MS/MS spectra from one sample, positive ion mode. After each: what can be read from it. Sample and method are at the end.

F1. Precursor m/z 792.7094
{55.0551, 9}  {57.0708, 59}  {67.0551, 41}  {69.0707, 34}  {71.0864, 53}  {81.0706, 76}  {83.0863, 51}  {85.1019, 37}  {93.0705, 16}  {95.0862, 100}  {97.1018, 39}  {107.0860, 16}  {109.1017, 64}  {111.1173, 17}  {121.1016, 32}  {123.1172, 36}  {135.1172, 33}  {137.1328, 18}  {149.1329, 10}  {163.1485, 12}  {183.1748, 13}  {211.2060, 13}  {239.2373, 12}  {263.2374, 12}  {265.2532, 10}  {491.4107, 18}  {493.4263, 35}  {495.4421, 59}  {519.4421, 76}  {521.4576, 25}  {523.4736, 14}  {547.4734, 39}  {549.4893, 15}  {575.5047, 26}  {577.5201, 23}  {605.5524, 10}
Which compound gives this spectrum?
[M+NH4]+ of TG 46:2, C49H90O6 (rule-based lipid annotation). Sum composition; the individual chains are not resolved. Eluted at 18.9 min. CE 27.5.
Fragment ions: m/z 55.0551 C4H7+ | m/z 57.0708 C4H9+ | m/z 67.0551 C5H7+ | m/z 69.0707 C5H9+ | m/z 71.0864 C5H11+ | m/z 81.0706 C6H9+ | m/z 83.0863 C6H11+ | m/z 85.1019 C6H13+ | m/z 93.0705 C7H9+ | m/z 95.0862 C7H11+ | m/z 97.1018 C7H13+ | m/z 107.0860 C8H11+ | m/z 109.1017 C8H13+ | m/z 111.1173 C8H15+ | m/z 163.1485 C12H19+ | m/z 183.1748 C12H23O+ | m/z 211.2060 C14H27O+ | m/z 239.2373 C16H31O+ | m/z 263.2374 C18H31O+ | m/z 265.2532 C18H33O+ | m/z 491.4107 C31H55O4+ | m/z 493.4263 C31H57O4+ | m/z 495.4421 C31H59O4+ | m/z 519.4421 C33H59O4+ | m/z 521.4576 C33H61O4+ | m/z 523.4736 C33H63O4+ | m/z 547.4734 C35H63O4+ | m/z 549.4893 C35H65O4+ | m/z 575.5047 C37H67O4+ | m/z 577.5201 C37H69O4+ | m/z 605.5524 C39H73O4+

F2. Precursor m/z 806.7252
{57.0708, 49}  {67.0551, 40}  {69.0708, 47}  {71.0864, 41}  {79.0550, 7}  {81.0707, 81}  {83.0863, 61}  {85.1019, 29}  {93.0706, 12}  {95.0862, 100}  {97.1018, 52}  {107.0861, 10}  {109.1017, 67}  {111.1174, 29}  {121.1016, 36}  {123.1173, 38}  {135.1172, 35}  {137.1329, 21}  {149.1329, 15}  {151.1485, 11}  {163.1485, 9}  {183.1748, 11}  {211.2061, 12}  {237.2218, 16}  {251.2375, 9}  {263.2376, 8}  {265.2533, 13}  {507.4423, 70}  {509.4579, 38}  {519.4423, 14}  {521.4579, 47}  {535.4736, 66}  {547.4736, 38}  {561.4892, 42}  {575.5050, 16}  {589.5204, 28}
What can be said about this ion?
Lipid: TG 47:2 (C50H92O6, [M+NH4]+). Eluted at 18.8 min. CE 27.5.
Fragment ions: m/z 57.0708 C4H9+ | m/z 67.0551 C5H7+ | m/z 69.0708 C5H9+ | m/z 71.0864 C5H11+ | m/z 79.0550 C6H7+ | m/z 81.0707 C6H9+ | m/z 83.0863 C6H11+ | m/z 85.1019 C6H13+ | m/z 93.0706 C7H9+ | m/z 95.0862 C7H11+ | m/z 97.1018 C7H13+ | m/z 107.0861 C8H11+ | m/z 109.1017 C8H13+ | m/z 111.1174 C8H15+ | m/z 151.1485 C11H19+ | m/z 163.1485 C12H19+ | m/z 183.1748 C12H23O+ | m/z 211.2061 C14H27O+ | m/z 237.2218 C16H29O+ | m/z 251.2375 C17H31O+ | m/z 263.2376 C18H31O+ | m/z 265.2533 C18H33O+ | m/z 507.4423 C32H59O4+ | m/z 509.4579 C32H61O4+ | m/z 519.4423 C33H59O4+ | m/z 521.4579 C33H61O4+ | m/z 535.4736 C34H63O4+ | m/z 547.4736 C35H63O4+ | m/z 561.4892 C36H65O4+ | m/z 575.5050 C37H67O4+ | m/z 589.5204 C38H69O4+

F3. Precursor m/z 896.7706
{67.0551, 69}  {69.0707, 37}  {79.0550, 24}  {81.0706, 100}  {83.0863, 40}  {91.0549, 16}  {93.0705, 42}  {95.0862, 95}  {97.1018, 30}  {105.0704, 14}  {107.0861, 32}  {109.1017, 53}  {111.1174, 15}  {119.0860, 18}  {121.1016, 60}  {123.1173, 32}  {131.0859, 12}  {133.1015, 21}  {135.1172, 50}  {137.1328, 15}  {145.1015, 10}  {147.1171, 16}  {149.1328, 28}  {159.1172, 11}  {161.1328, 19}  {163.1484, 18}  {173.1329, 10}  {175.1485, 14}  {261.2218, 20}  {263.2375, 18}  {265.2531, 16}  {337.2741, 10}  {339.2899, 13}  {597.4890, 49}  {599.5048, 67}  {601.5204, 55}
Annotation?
[M+NH4]+ of TG 54:6, C57H98O6 (rule-based lipid annotation). Eluted at 18.9 min. CE 27.5.
Fragment ions: m/z 67.0551 C5H7+ | m/z 69.0707 C5H9+ | m/z 79.0550 C6H7+ | m/z 81.0706 C6H9+ | m/z 83.0863 C6H11+ | m/z 91.0549 C7H7+ | m/z 93.0705 C7H9+ | m/z 95.0862 C7H11+ | m/z 97.1018 C7H13+ | m/z 105.0704 C8H9+ | m/z 107.0861 C8H11+ | m/z 109.1017 C8H13+ | m/z 111.1174 C8H15+ | m/z 119.0860 C9H11+ | m/z 131.0859 C10H11+ | m/z 133.1015 C10H13+ | m/z 145.1015 C11H13+ | m/z 147.1171 C11H15+ | m/z 159.1172 C12H15+ | m/z 161.1328 C12H17+ | m/z 163.1484 C12H19+ | m/z 173.1329 C13H17+ | m/z 175.1485 C13H19+ | m/z 261.2218 C18H29O+ | m/z 263.2375 C18H31O+ | m/z 265.2531 C18H33O+ | m/z 339.2899 C21H39O3+ | m/z 597.4890 C39H65O4+ | m/z 599.5048 C39H67O4+ | m/z 601.5204 C39H69O4+

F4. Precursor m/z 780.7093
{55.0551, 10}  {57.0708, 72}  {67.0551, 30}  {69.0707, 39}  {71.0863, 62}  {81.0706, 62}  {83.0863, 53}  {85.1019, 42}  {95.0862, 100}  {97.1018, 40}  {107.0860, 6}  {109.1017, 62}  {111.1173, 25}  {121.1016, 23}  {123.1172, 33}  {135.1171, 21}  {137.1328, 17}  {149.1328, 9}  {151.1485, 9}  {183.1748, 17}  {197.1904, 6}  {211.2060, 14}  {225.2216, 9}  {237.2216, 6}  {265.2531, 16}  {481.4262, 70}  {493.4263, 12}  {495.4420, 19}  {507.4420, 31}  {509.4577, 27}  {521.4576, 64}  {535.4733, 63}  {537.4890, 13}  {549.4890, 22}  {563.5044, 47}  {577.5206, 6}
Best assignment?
[M+NH4]+ of TG 45:1, C48H90O6 (rule-based lipid annotation). Sum composition; the individual chains are not resolved. Eluted at 18.9 min. CE 27.5.
Fragment ions: m/z 55.0551 C4H7+ | m/z 57.0708 C4H9+ | m/z 67.0551 C5H7+ | m/z 69.0707 C5H9+ | m/z 71.0863 C5H11+ | m/z 81.0706 C6H9+ | m/z 83.0863 C6H11+ | m/z 85.1019 C6H13+ | m/z 95.0862 C7H11+ | m/z 97.1018 C7H13+ | m/z 107.0860 C8H11+ | m/z 109.1017 C8H13+ | m/z 111.1173 C8H15+ | m/z 151.1485 C11H19+ | m/z 183.1748 C12H23O+ | m/z 197.1904 C13H25O+ | m/z 211.2060 C14H27O+ | m/z 225.2216 C15H29O+ | m/z 237.2216 C16H29O+ | m/z 265.2531 C18H33O+ | m/z 481.4262 C30H57O4+ | m/z 493.4263 C31H57O4+ | m/z 495.4420 C31H59O4+ | m/z 507.4420 C32H59O4+ | m/z 509.4577 C32H61O4+ | m/z 521.4576 C33H61O4+ | m/z 535.4733 C34H63O4+ | m/z 537.4890 C34H65O4+ | m/z 549.4890 C35H65O4+ | m/z 563.5044 C36H67O4+ | m/z 577.5206 C37H69O4+

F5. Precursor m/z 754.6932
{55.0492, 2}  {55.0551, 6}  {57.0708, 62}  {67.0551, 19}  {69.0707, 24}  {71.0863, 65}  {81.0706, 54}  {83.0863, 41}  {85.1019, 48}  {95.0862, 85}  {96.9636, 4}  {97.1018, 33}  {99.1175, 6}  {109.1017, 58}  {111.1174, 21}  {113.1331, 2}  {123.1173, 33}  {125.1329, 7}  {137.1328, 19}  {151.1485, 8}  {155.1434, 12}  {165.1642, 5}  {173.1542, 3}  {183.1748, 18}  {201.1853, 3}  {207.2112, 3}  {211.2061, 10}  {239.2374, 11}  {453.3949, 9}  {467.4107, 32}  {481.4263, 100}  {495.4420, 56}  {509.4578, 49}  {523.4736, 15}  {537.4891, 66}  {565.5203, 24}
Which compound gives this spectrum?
[M+NH4]+ of TG 43:0, C46H88O6 (rule-based lipid annotation). Eluted at 18.9 min. CE 27.5.
Fragment ions: m/z 55.0551 C4H7+ | m/z 57.0708 C4H9+ | m/z 67.0551 C5H7+ | m/z 69.0707 C5H9+ | m/z 71.0863 C5H11+ | m/z 81.0706 C6H9+ | m/z 83.0863 C6H11+ | m/z 85.1019 C6H13+ | m/z 95.0862 C7H11+ | m/z 97.1018 C7H13+ | m/z 99.1175 C7H15+ | m/z 109.1017 C8H13+ | m/z 111.1174 C8H15+ | m/z 125.1329 C9H17+ | m/z 151.1485 C11H19+ | m/z 155.1434 C10H19O+ | m/z 165.1642 C12H21+ | m/z 183.1748 C12H23O+ | m/z 211.2061 C14H27O+ | m/z 239.2374 C16H31O+ | m/z 453.3949 C28H53O4+ | m/z 467.4107 C29H55O4+ | m/z 481.4263 C30H57O4+ | m/z 495.4420 C31H59O4+ | m/z 509.4578 C32H61O4+ | m/z 523.4736 C33H63O4+ | m/z 537.4891 C34H65O4+ | m/z 565.5203 C36H69O4+

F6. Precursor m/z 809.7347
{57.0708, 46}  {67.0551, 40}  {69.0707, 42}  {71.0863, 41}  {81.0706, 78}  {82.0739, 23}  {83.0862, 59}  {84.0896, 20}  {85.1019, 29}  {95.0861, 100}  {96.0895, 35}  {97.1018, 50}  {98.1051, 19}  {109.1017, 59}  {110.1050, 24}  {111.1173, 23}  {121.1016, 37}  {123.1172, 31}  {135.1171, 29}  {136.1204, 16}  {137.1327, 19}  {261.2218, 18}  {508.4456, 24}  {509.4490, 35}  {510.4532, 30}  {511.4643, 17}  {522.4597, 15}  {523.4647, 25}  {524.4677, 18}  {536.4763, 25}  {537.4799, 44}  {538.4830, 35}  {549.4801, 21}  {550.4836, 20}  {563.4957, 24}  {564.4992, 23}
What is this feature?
Ion formula C49H97N2O6+; adduct and structure open. This ion alone may not settle the call. Eluted at 18.8 min. CE 27.5.
Fragment ions: m/z 57.0708 C4H9+ | m/z 67.0551 C5H7+ | m/z 69.0707 C5H9+ | m/z 71.0863 C5H11+ | m/z 81.0706 C6H9+ | m/z 83.0862 C6H11+ | m/z 85.1019 C6H13+ | m/z 95.0861 C7H11+ | m/z 97.1018 C7H13+ | m/z 109.1017 C8H13+ | m/z 111.1173 C8H15+ | m/z 261.2218 C18H29O+ | m/z 510.4532 C31H60NO4+

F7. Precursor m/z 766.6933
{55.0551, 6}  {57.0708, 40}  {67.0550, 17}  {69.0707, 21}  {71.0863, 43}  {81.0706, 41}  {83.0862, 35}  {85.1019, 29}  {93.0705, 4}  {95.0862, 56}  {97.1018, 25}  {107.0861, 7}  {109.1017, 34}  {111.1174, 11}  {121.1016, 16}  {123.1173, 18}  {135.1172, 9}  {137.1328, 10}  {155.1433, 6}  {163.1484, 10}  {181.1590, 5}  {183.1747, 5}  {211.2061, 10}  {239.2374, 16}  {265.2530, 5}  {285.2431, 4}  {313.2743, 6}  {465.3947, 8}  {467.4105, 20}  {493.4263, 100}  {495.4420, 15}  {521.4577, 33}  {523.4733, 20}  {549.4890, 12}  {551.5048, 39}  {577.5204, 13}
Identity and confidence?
[M+NH4]+ of TG 44:1, C47H88O6 (rule-based lipid annotation). Eluted at 18.9 min. CE 27.5.
Fragment ions: m/z 55.0551 C4H7+ | m/z 57.0708 C4H9+ | m/z 67.0550 C5H7+ | m/z 69.0707 C5H9+ | m/z 71.0863 C5H11+ | m/z 81.0706 C6H9+ | m/z 83.0862 C6H11+ | m/z 85.1019 C6H13+ | m/z 93.0705 C7H9+ | m/z 95.0862 C7H11+ | m/z 97.1018 C7H13+ | m/z 107.0861 C8H11+ | m/z 109.1017 C8H13+ | m/z 111.1174 C8H15+ | m/z 155.1433 C10H19O+ | m/z 163.1484 C12H19+ | m/z 181.1590 C12H21O+ | m/z 183.1747 C12H23O+ | m/z 211.2061 C14H27O+ | m/z 239.2374 C16H31O+ | m/z 265.2530 C18H33O+ | m/z 285.2431 C17H33O3+ | m/z 313.2743 C19H37O3+ | m/z 465.3947 C29H53O4+ | m/z 467.4105 C29H55O4+ | m/z 493.4263 C31H57O4+ | m/z 495.4420 C31H59O4+ | m/z 521.4577 C33H61O4+ | m/z 523.4733 C33H63O4+ | m/z 549.4890 C35H65O4+ | m/z 551.5048 C35H67O4+ | m/z 577.5204 C37H69O4+

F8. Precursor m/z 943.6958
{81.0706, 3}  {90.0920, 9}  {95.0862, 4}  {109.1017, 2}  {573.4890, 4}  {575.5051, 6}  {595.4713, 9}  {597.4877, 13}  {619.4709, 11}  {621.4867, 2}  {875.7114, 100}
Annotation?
No annotation. Eluted at 18.9 min. CE 27.5.

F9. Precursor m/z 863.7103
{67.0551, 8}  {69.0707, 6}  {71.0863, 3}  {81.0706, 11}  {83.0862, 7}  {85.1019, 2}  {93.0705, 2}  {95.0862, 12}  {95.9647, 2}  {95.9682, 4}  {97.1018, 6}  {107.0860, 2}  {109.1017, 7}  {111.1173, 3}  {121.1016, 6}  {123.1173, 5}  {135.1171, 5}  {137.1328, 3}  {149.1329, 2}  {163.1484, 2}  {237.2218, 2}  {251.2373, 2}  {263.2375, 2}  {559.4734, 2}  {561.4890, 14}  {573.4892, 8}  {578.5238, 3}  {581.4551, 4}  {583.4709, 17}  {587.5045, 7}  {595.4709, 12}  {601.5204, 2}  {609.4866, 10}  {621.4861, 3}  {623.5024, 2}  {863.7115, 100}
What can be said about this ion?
Likely formula C54H96O6 ([M+Na]+, ion C54H96NaO6+). Class: Glycerolipids. Eluted at 18.9 min. CE 27.5.
Fragment ions: m/z 67.0551 C5H7+ | m/z 69.0707 C5H9+ | m/z 71.0863 C5H11+ | m/z 81.0706 C6H9+ | m/z 83.0862 C6H11+ | m/z 85.1019 C6H13+ | m/z 93.0705 C7H9+ | m/z 95.0862 C7H11+ | m/z 97.1018 C7H13+ | m/z 107.0860 C8H11+ | m/z 109.1017 C8H13+ | m/z 111.1173 C8H15+ | m/z 163.1484 C12H19+ | m/z 237.2218 C16H29O+ | m/z 251.2373 C17H31O+ | m/z 263.2375 C18H31O+ | m/z 581.4551 C36H62NaO4+ | m/z 583.4709 C36H64NaO4+ | m/z 595.4709 C37H64NaO4+ | m/z 609.4866 C38H66NaO4+ | m/z 623.5024 C39H68NaO4+ | m/z 863.7115 C54H96NaO6+ precursor

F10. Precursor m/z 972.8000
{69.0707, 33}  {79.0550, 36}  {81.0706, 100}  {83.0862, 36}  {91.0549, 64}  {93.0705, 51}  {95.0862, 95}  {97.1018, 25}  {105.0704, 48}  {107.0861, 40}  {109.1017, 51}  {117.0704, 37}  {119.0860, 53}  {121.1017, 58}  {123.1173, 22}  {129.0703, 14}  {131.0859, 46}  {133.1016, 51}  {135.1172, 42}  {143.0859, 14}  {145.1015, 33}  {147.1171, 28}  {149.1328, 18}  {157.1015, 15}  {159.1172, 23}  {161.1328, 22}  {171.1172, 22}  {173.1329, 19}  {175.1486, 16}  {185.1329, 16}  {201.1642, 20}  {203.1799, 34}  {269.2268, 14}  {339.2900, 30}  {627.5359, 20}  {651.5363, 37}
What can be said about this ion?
Best ion formula, uncertain: C63H106NO6+. Eluted at 18.8 min. CE 27.5.
Fragment ions: m/z 69.0707 C5H9+ | m/z 79.0550 C6H7+ | m/z 81.0706 C6H9+ | m/z 83.0862 C6H11+ | m/z 91.0549 C7H7+ | m/z 93.0705 C7H9+ | m/z 95.0862 C7H11+ | m/z 97.1018 C7H13+ | m/z 105.0704 C8H9+ | m/z 107.0861 C8H11+ | m/z 109.1017 C8H13+ | m/z 117.0704 C9H9+ | m/z 119.0860 C9H11+ | m/z 129.0703 C10H9+ | m/z 131.0859 C10H11+ | m/z 133.1016 C10H13+ | m/z 143.0859 C11H11+ | m/z 145.1015 C11H13+ | m/z 147.1171 C11H15+ | m/z 157.1015 C12H13+ | m/z 159.1172 C12H15+ | m/z 161.1328 C12H17+ | m/z 171.1172 C13H15+ | m/z 173.1329 C13H17+ | m/z 175.1486 C13H19+ | m/z 185.1329 C14H17+ | m/z 201.1642 C15H21+ | m/z 203.1799 C15H23+ | m/z 269.2268 C20H29+ | m/z 339.2900 C21H39O3+ | m/z 627.5359 C41H71O4+ | m/z 651.5363 C43H71O4+

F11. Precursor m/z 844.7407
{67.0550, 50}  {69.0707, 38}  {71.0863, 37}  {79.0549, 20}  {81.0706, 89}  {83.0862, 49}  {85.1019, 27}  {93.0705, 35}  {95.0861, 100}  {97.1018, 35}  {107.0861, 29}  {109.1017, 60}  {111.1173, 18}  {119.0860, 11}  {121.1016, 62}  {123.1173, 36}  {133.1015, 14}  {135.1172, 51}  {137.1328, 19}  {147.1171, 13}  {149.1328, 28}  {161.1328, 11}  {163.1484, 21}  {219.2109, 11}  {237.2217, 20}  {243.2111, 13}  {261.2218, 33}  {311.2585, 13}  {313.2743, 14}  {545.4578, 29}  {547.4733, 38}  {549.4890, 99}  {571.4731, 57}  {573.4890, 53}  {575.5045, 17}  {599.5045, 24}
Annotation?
[M+NH4]+ of TG 50:4, C53H94O6 (rule-based lipid annotation). Only the total of carbons and double bonds is known. Eluted at 18.9 min. CE 27.5.
Fragment ions: m/z 67.0550 C5H7+ | m/z 69.0707 C5H9+ | m/z 71.0863 C5H11+ | m/z 79.0549 C6H7+ | m/z 81.0706 C6H9+ | m/z 83.0862 C6H11+ | m/z 85.1019 C6H13+ | m/z 93.0705 C7H9+ | m/z 95.0861 C7H11+ | m/z 97.1018 C7H13+ | m/z 107.0861 C8H11+ | m/z 109.1017 C8H13+ | m/z 111.1173 C8H15+ | m/z 119.0860 C9H11+ | m/z 133.1015 C10H13+ | m/z 147.1171 C11H15+ | m/z 161.1328 C12H17+ | m/z 163.1484 C12H19+ | m/z 219.2109 C16H27+ | m/z 237.2217 C16H29O+ | m/z 243.2111 C18H27+ | m/z 261.2218 C18H29O+ | m/z 311.2585 C19H35O3+ | m/z 313.2743 C19H37O3+ | m/z 545.4578 C35H61O4+ | m/z 547.4733 C35H63O4+ | m/z 549.4890 C35H65O4+ | m/z 571.4731 C37H63O4+ | m/z 573.4890 C37H65O4+ | m/z 575.5045 C37H67O4+ | m/z 599.5045 C39H67O4+

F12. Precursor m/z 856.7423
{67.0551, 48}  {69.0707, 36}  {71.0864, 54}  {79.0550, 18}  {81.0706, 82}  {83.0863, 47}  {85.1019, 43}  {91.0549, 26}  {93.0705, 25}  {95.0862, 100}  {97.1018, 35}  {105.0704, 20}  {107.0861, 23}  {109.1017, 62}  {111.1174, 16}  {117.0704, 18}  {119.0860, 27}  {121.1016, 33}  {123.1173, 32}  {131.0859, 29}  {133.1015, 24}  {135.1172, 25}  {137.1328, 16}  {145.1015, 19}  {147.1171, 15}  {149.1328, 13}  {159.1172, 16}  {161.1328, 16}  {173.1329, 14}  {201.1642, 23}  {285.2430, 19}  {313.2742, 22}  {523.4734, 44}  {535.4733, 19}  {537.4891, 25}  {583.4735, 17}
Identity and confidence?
[M+NH4]+ of TG 51:5, C54H94O6 (rule-based lipid annotation). Eluted at 18.9 min. CE 27.5.
Fragment ions: m/z 67.0551 C5H7+ | m/z 69.0707 C5H9+ | m/z 71.0864 C5H11+ | m/z 79.0550 C6H7+ | m/z 81.0706 C6H9+ | m/z 83.0863 C6H11+ | m/z 85.1019 C6H13+ | m/z 91.0549 C7H7+ | m/z 93.0705 C7H9+ | m/z 95.0862 C7H11+ | m/z 97.1018 C7H13+ | m/z 105.0704 C8H9+ | m/z 107.0861 C8H11+ | m/z 109.1017 C8H13+ | m/z 111.1174 C8H15+ | m/z 117.0704 C9H9+ | m/z 119.0860 C9H11+ | m/z 131.0859 C10H11+ | m/z 133.1015 C10H13+ | m/z 145.1015 C11H13+ | m/z 147.1171 C11H15+ | m/z 159.1172 C12H15+ | m/z 161.1328 C12H17+ | m/z 173.1329 C13H17+ | m/z 201.1642 C15H21+ | m/z 285.2430 C17H33O3+ | m/z 313.2742 C19H37O3+ | m/z 523.4734 C33H63O4+ | m/z 535.4733 C34H63O4+ | m/z 537.4891 C34H65O4+ | m/z 583.4735 C38H63O4+

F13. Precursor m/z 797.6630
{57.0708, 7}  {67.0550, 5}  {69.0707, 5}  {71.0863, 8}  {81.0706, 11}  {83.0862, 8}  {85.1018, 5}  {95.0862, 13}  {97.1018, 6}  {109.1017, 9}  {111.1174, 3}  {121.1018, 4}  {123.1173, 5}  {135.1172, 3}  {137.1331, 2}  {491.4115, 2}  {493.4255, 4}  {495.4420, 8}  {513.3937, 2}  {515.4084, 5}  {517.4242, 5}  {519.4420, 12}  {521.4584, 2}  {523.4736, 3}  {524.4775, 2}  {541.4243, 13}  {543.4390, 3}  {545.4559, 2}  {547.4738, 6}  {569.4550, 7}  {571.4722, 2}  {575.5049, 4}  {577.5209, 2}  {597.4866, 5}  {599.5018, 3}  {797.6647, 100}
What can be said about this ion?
Likely formula C49H90O6 ([M+Na]+, ion C49H90NaO6+). Class: Glycerolipids. Eluted at 18.9 min. CE 27.5.
Fragment ions: m/z 57.0708 C4H9+ | m/z 67.0550 C5H7+ | m/z 69.0707 C5H9+ | m/z 71.0863 C5H11+ | m/z 81.0706 C6H9+ | m/z 83.0862 C6H11+ | m/z 85.1018 C6H13+ | m/z 95.0862 C7H11+ | m/z 97.1018 C7H13+ | m/z 109.1017 C8H13+ | m/z 111.1174 C8H15+ | m/z 491.4115 C31H55O4+ | m/z 493.4255 C29H58NaO4+ | m/z 513.3937 C31H54NaO4+ | m/z 515.4084 C31H56NaO4+ | m/z 517.4242 C31H58NaO4+ | m/z 541.4243 C33H58NaO4+ | m/z 545.4559 C33H62NaO4+ | m/z 569.4550 C35H62NaO4+ | m/z 571.4722 C35H64NaO4+ | m/z 597.4866 C37H66NaO4+ | m/z 599.5018 C37H68NaO4+ | m/z 797.6647 C49H90NaO6+ precursor

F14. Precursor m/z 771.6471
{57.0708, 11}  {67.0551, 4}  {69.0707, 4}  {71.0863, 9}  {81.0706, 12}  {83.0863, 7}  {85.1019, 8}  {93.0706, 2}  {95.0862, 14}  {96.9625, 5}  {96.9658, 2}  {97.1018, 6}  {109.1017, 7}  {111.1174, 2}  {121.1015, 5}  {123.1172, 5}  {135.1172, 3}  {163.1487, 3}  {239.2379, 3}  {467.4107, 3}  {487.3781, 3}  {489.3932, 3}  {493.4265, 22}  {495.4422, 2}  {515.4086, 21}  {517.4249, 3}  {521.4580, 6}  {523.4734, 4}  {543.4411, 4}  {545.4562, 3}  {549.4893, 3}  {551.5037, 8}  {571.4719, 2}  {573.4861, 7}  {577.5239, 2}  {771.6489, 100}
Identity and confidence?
Likely formula C47H88O6 ([M+Na]+, ion C47H88NaO6+). Class: Glycerolipids. Eluted at 18.9 min. CE 27.5.
Fragment ions: m/z 57.0708 C4H9+ | m/z 67.0551 C5H7+ | m/z 69.0707 C5H9+ | m/z 71.0863 C5H11+ | m/z 81.0706 C6H9+ | m/z 83.0863 C6H11+ | m/z 85.1019 C6H13+ | m/z 93.0706 C7H9+ | m/z 95.0862 C7H11+ | m/z 97.1018 C7H13+ | m/z 109.1017 C8H13+ | m/z 111.1174 C8H15+ | m/z 163.1487 C12H19+ | m/z 239.2379 C16H31O+ | m/z 487.3781 C29H52NaO4+ | m/z 489.3932 C29H54NaO4+ | m/z 515.4086 C31H56NaO4+ | m/z 517.4249 C31H58NaO4+ | m/z 543.4411 C33H60NaO4+ | m/z 545.4562 C33H62NaO4+ | m/z 551.5037 C33H68NaO4+ | m/z 571.4719 C35H64NaO4+ | m/z 573.4861 C35H66NaO4+ | m/z 577.5239 C37H69O4+ | m/z 771.6489 C47H88NaO6+ precursor

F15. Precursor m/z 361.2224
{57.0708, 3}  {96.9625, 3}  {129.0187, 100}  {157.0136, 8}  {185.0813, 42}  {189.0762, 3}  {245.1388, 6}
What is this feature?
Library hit: Tributyl citrate; C18H32O7; [M+H]+; CCCCOC(=O)CC(O)(CC(=O)OCCCC)C(=O)OCCCC. (Carboxylic acids and derivatives). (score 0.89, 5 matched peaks). Eluted at 18.9 min. CE 27.5.
Fragment ions: m/z 57.0708 C4H9+ | m/z 129.0187 C5H5O4+ | m/z 157.0136 C6H5O5+ | m/z 185.0813 C9H13O4+

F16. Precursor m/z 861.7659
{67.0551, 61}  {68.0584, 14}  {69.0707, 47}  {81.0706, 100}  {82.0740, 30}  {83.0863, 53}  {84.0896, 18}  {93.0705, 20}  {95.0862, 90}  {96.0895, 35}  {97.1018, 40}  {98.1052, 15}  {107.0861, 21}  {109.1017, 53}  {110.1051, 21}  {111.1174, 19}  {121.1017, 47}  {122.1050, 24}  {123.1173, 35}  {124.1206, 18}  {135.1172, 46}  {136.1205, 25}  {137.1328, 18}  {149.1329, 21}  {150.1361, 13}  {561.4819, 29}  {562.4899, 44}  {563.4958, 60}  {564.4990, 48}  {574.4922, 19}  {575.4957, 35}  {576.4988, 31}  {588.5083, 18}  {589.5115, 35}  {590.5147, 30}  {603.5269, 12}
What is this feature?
Ion formula C53H101N2O6+; adduct and structure open. This ion alone may not settle the call. Eluted at 19.0 min. CE 27.5.
Fragment ions: m/z 67.0551 C5H7+ | m/z 69.0707 C5H9+ | m/z 81.0706 C6H9+ | m/z 83.0863 C6H11+ | m/z 93.0705 C7H9+ | m/z 95.0862 C7H11+ | m/z 97.1018 C7H13+ | m/z 107.0861 C8H11+ | m/z 109.1017 C8H13+ | m/z 111.1174 C8H15+ | m/z 575.4957 C36H65NO4+• | m/z 589.5115 C37H67NO4+• | m/z 603.5269 C38H69NO4+•

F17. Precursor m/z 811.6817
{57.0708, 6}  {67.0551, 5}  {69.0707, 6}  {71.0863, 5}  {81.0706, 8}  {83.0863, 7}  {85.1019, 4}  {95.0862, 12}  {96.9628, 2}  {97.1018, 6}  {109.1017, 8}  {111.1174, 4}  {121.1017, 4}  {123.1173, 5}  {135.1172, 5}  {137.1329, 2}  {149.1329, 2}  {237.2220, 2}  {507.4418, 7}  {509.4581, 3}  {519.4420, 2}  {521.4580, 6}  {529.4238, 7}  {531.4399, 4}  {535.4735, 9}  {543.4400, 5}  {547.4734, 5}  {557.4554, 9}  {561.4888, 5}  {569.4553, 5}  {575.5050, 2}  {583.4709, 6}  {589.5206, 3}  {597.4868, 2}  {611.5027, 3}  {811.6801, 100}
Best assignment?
Best ion formula, uncertain: C50H92NaO6+. Eluted at 18.8 min. CE 27.5.
Fragment ions: m/z 57.0708 C4H9+ | m/z 67.0551 C5H7+ | m/z 69.0707 C5H9+ | m/z 71.0863 C5H11+ | m/z 81.0706 C6H9+ | m/z 83.0863 C6H11+ | m/z 85.1019 C6H13+ | m/z 95.0862 C7H11+ | m/z 97.1018 C7H13+ | m/z 109.1017 C8H13+ | m/z 111.1174 C8H15+ | m/z 237.2220 C16H29O+ | m/z 529.4238 C32H58NaO4+ | m/z 531.4399 C32H60NaO4+ | m/z 543.4400 C33H60NaO4+ | m/z 557.4554 C34H62NaO4+ | m/z 569.4553 C35H62NaO4+ | m/z 583.4709 C36H64NaO4+ | m/z 597.4868 C37H66NaO4+ | m/z 611.5027 C38H68NaO4+ | m/z 811.6801 C50H92NaO6+ precursor

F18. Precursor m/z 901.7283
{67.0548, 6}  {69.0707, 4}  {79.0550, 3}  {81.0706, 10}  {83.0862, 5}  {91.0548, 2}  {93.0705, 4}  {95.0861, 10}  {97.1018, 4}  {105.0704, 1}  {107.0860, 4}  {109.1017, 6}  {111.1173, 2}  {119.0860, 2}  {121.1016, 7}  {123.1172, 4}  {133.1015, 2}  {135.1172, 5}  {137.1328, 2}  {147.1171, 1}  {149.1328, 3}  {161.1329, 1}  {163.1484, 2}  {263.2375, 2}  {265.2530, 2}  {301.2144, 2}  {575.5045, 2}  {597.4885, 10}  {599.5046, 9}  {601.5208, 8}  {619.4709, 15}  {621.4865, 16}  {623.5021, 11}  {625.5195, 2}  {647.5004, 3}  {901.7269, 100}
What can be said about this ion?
Best ion formula, uncertain: C57H98NaO6+. Eluted at 18.9 min. CE 27.5.
Fragment ions: m/z 67.0548 C5H7+ | m/z 69.0707 C5H9+ | m/z 79.0550 C6H7+ | m/z 81.0706 C6H9+ | m/z 83.0862 C6H11+ | m/z 91.0548 C7H7+ | m/z 93.0705 C7H9+ | m/z 95.0861 C7H11+ | m/z 97.1018 C7H13+ | m/z 105.0704 C8H9+ | m/z 107.0860 C8H11+ | m/z 109.1017 C8H13+ | m/z 111.1173 C8H15+ | m/z 119.0860 C9H11+ | m/z 133.1015 C10H13+ | m/z 147.1171 C11H15+ | m/z 161.1329 C12H17+ | m/z 163.1484 C12H19+ | m/z 263.2375 C18H31O+ | m/z 265.2530 C18H33O+ | m/z 301.2144 C18H30NaO2+ | m/z 597.4885 C37H66NaO4+ | m/z 619.4709 C39H64NaO4+ | m/z 621.4865 C39H66NaO4+ | m/z 623.5021 C39H68NaO4+ | m/z 625.5195 C39H70NaO4+ | m/z 901.7269 C57H98NaO6+ precursor

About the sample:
Organism or sample type: Homo sapiens
Instrument: Thermo Q Exactive Orbitrap
Material: adipose tissue
Extract: hexane phase (neutral lipids)
Clinical group: healthy
Run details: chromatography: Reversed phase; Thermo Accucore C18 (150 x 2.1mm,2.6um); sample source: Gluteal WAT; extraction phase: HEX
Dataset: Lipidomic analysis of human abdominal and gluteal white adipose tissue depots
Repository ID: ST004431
